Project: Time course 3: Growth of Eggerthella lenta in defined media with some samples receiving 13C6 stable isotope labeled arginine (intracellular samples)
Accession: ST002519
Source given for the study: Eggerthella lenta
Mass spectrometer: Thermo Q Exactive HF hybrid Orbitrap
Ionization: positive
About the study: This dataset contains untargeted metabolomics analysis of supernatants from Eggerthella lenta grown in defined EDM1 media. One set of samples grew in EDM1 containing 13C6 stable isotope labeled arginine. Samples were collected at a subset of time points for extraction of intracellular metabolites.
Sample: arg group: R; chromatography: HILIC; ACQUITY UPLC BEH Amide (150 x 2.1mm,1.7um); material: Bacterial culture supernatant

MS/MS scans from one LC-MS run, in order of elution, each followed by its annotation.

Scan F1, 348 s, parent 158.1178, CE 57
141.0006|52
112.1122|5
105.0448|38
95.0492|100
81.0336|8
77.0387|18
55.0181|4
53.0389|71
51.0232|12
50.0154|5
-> The ion is C8H16NO2+.
Peaks:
  112.1122 C7H14N+
  95.0492 C6H7O+
  81.0336 C5H5O+
  77.0387 C6H5+
  53.0389 C4H5+
  51.0232 C4H3+

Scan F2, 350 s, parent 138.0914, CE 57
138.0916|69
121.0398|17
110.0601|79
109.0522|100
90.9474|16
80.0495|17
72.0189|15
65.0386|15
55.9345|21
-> Likely formula C8H11NO ([M+H]+, ion C8H12NO+).
Peaks:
  138.0916 precursor
  110.0601 C6H8NO+
  109.0522 C6H7NO+•
  80.0495 C5H6N+
  65.0386 C5H5+

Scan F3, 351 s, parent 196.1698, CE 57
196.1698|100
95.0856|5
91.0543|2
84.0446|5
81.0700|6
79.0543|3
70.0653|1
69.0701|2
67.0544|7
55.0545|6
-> Likely formula C12H21NO ([M+H]+, ion C12H22NO+).
Ranked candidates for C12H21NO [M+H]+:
  5-[(E)-oct-1-enyl]pyrrolidin-2-one, CCCCCCC=CC1CCC(=O)N1, p=0.16
  something else, p=0.84
Peaks:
  196.1698 precursor
  95.0856 C7H11+
  91.0543 C7H7+
  84.0446 C4H6NO+
  81.0700 C6H9+
  79.0543 C6H7+
  70.0653 C4H8N+
  69.0701 C5H9+
  67.0544 C5H7+
  55.0545 C4H7+

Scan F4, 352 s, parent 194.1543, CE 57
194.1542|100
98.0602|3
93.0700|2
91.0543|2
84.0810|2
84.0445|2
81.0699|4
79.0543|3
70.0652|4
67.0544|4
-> Likely formula C12H19NO ([M+H]+, ion C12H20NO+).
Ranked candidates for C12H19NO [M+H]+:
  1-azatricyclo[7.3.1.05,13]tridecan-2-one, O=C1CCC2CCCC3CCCN1C32, p=0.15
  4-methyl-9-azatricyclo[7.3.0.03,5]dodecan-8-one, CC1C2CCC(=O)N3CCCC3CC12, p=0.06
  C=CCC1CCCC(=O)N2CCCC12, p=0.05
  something else, p=0.74
Peaks:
  194.1542 precursor
  98.0602 C5H8NO+
  93.0700 C7H9+
  91.0543 C7H7+
  84.0810 C5H10N+
  84.0445 C4H6NO+
  81.0699 C6H9+
  79.0543 C6H7+
  70.0652 C4H8N+
  67.0544 C5H7+

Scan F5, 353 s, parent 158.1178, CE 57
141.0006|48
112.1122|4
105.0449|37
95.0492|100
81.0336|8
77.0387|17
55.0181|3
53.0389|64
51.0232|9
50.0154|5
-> The ion is C8H16NO2+.
Peaks:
  95.0492 C6H7O+
  81.0336 C5H5O+
  77.0387 C6H5+
  53.0389 C4H5+
  51.0232 C4H3+

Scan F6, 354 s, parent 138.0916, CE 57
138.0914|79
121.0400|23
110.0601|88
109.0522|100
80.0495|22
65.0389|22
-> Likely formula C8H11NO ([M+H]+, ion C8H12NO+).
Ranked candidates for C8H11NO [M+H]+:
  p-phenetidine, CCOc1ccc(N)cc1, p=0.10
  4-(ethylamino)phenol, CCNc1ccc(O)cc1, p=0.03
  something else, p=0.87
Peaks:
  138.0914 precursor
  110.0601 C6H8NO+
  109.0522 C6H7NO+•
  80.0495 C5H6N+
  65.0389 C5H5+

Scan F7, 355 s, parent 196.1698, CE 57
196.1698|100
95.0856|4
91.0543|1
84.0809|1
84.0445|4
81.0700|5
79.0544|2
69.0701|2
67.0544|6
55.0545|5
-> Likely formula C12H21NO ([M+H]+, ion C12H22NO+).
Ranked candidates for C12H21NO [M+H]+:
  5-[(E)-oct-1-enyl]pyrrolidin-2-one, CCCCCCC=CC1CCC(=O)N1, p=0.16
  something else, p=0.84
Peaks:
  196.1698 precursor
  95.0856 C7H11+
  91.0543 C7H7+
  84.0809 C5H10N+
  84.0445 C4H6NO+
  81.0700 C6H9+
  79.0544 C6H7+
  69.0701 C5H9+
  67.0544 C5H7+
  55.0545 C4H7+

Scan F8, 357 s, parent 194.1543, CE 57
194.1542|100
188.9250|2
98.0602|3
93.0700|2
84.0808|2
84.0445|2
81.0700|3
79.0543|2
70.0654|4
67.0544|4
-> Likely formula C12H19NO ([M+H]+, ion C12H20NO+).
Ranked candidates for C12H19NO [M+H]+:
  1-azatricyclo[7.3.1.05,13]tridecan-2-one, O=C1CCC2CCCC3CCCN1C32, p=0.15
  4-methyl-9-azatricyclo[7.3.0.03,5]dodecan-8-one, CC1C2CCC(=O)N3CCCC3CC12, p=0.06
  C=CCC1CCCC(=O)N2CCCC12, p=0.05
  something else, p=0.74
Peaks:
  194.1542 precursor
  98.0602 C5H8NO+
  93.0700 C7H9+
  84.0808 C5H10N+
  84.0445 C4H6NO+
  81.0700 C6H9+
  79.0543 C6H7+
  70.0654 C4H8N+
  67.0544 C5H7+
